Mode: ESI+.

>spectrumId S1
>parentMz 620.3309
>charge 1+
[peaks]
	(89.0598 100) C4H9O2+
	(143.0340 83) C6H7O4+
	(225.0066 63) C6H9O7S+
	(145.0496 63) C6H9O4+
	(85.1013 42) C6H13+
	(71.0859 39) C5H11+
	(57.0704 34) C4H9+
	(133.0860 34)
	(206.9960 19) C6H7O6S+
	(99.0441 14) C5H7O2+
	(177.1123 12)
	(229.2164 11) C14H29O2+
	(73.0651 9) C4H9O+
	(117.0911 6) C6H13O2+
	(283.1749 6) C12H27O7+
	(423.3315 5) C22H47O7+
	(239.1491 5) C10H23O6+
	(185.1901 5) C12H25O+
END
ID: C26H54NO13S+; most likely C26H50O13S as [M+NH4]+. No structure assigned. Retention 5.7 min.
Ranked candidates for C26H50O13S [M+NH4]+: CCCCCCCCCCOCCOCCOCCOCCOCCOCCOC(=O)C(CC(=O)O)S(=O)(=O)O (in silico) (0.06); CCCCCCCCCCOCCOCCOCCOCCOCCOCCOC(=O)CC(C(=O)O)S(=O)(=O)O (in silico) (0.05); not listed (0.89)

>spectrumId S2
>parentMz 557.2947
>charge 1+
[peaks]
	(199.1485 100) C15H19+
	(257.1903 56) C18H25O+
	(95.0491 51) C6H7O+
	(145.1014 43) C11H13+
	(157.1013 40) C12H13+
	(239.1793 38) C18H23+
	(131.0856 38) C10H11+
	(119.0855 35) C9H11+
	(159.1171 32) C12H15+
	(81.0702 32) C6H9+
	(143.0857 31) C11H11+
	(105.0701 31) C8H9+
	(95.0856 30) C7H11+
	(89.0598 29) C4H9O2+
	(117.0701 29) C9H9+
	(93.0699 29) C7H9+
	(133.1012 28)
	(129.0698 26) C10H9+
END
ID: C28H45O11+; most likely C28H44O11 as [M+H]+. No structure assigned. Retention 5.8 min.

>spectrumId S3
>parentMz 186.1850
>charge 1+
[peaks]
	(186.1854 100) precursor
	(57.0704 34) C4H9+
	(71.0858 16) C5H11+
	(85.1013 15) C6H13+
	(60.0448 1)
	(116.1071 1)
	(55.0547 1)
	(145.1013 1)
	(102.0915 1)
	(131.0857 1)
	(88.0760 1)
	(58.0738 1)
	(69.0702 1)
	(159.1169 1)
END
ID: The ion is C11H24NO+. Retention 5.8 min.

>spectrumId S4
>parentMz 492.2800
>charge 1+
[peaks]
	(175.1483 100) C13H19+
	(119.0856 29) C9H11+
	(133.1013 18)
	(105.0700 12) C8H9+
	(176.1516 8)
	(147.1169 8) C11H15+
	(69.0702 8) C5H9+
	(91.0543 7) C7H7+
	(81.0701 6) C6H9+
	(95.0856 6) C7H11+
	(107.0856 4) C8H11+
	(93.0700 4) C7H9+
	(67.0546 3)
	(79.0544 2)
	(55.0547 2)
	(109.1013 2)
	(121.1013 2)
	(193.1591 2)
END
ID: C23H42NO10+; most likely C23H38O10 as [M+NH4]+. No structure assigned. Likely class: Carboxylic acids and derivatives. Retention 5.8 min.

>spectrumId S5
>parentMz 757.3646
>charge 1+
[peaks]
	(577.3928 100)
	(659.3983 51) C40H48FN8+ (loss of H2O4S)
	(578.3961 14)
	(677.4083 9) C40H50FN8O+ (loss of SO3)
	(660.4016 8)
	(89.0599 4)
	(81.0337 3)
	(631.4031 2)
	(757.3646 2) precursor
	(91.0543 2)
	(437.2358 2)
	(559.3826 2)
	(325.1262 2)
	(83.0494 1)
	(343.1349 1)
	(519.2400 1)
	(79.0544 1)
	(133.0862 1)
END
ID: Best formula C40H49FN8O4S as [M+H]+; not identified further. Retention 5.8 min.

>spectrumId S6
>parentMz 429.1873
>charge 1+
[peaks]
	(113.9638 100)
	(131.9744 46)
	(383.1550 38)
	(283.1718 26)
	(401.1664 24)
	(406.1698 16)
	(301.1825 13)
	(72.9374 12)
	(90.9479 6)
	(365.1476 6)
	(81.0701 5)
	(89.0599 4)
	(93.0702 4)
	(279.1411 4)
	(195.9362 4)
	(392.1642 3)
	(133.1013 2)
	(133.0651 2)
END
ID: Not annotated. Retention 5.9 min.

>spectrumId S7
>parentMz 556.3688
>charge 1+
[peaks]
	(171.1381 100) C10H19O2+
	(87.0442 59) C4H7O2+
	(89.0598 53) C4H9O2+
	(133.0861 23)
	(199.1701 12) C12H23O2+
	(57.0704 10) C4H9+
	(95.0856 9) C7H11+
	(73.0287 8) C3H5O2+
	(71.0858 8) C5H11+
	(81.0701 7) C6H9+
	(93.0700 7) C7H9+
	(79.0545 7) C6H7+
	(177.1122 6)
	(105.0701 6) C8H9+
	(81.0337 6) C5H5O+
	(133.1017 5)
	(85.1013 5) C6H13+
	(109.1015 5) C8H13+
END
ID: C26H54NO11+; most likely C26H50O11 as [M+NH4]+. No structure assigned. Retention 5.9 min.
Ranked candidates for C26H50O11 [M+NH4]+: CCCCCCCC(=O)OCCOCCOCCOCCOCCOCCOCCOCCOC(C)=O (0.10); CCCCC(CC)C(=O)OCCOCCOCCOCCOCCOCCOCCOCCOC(C)=O (0.09); CCCCCCCC(=O)OCCOCCOCCOCCOCCOCCOCCOCCC(=O)OC (0.04); CCCCCCCCCC(=O)OCCOCCOCCOCCOCCOCCOCCOCC(=O)O (0.03); not listed (0.74)

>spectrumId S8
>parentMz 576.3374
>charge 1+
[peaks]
	(201.1639 100) C15H21+
	(241.1952 74) C18H25+
	(259.2056 73)
	(185.1327 52) C14H17+
	(145.1012 49) C11H13+
	(159.1169 47) C12H15+
	(133.1013 45)
	(119.0856 39) C9H11+
	(147.1170 37) C11H15+
	(95.0855 36) C7H11+
	(89.0598 35)
	(131.0856 35) C10H11+
	(319.2272 34)
	(105.0699 32) C8H9+
	(171.1170 31) C13H15+
	(81.0701 30) C6H9+
	(85.0649 29)
	(199.1484 28) C15H19+
END
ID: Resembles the [M+NH4]+ spectrum of a known compound (C=C1C(OC2OC(CO)C(O)C(O)C2O)CC2C(C)(C)C(O)CCC2(C)C1CCC(C)=CCOC(=O)CC(=O)O, m/z 588.3378); the precursor differs by -C. So [M+NH4]+ of C28H46O11. Treat the relationship as a lead only. Retention 5.9 min.

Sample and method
Source: Homo sapiens
Mass spectrometer: Q Exactive
Study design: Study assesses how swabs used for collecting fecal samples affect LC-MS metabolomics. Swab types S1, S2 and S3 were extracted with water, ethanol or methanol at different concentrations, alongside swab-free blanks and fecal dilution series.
Swab type: S1
Extract: 50% methanol
Method: C18 RP-UHPLC Q Exactive positive
Material: feces
Study: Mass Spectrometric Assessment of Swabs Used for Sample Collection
Tags: Swab, metabolomics, GNPS, feces
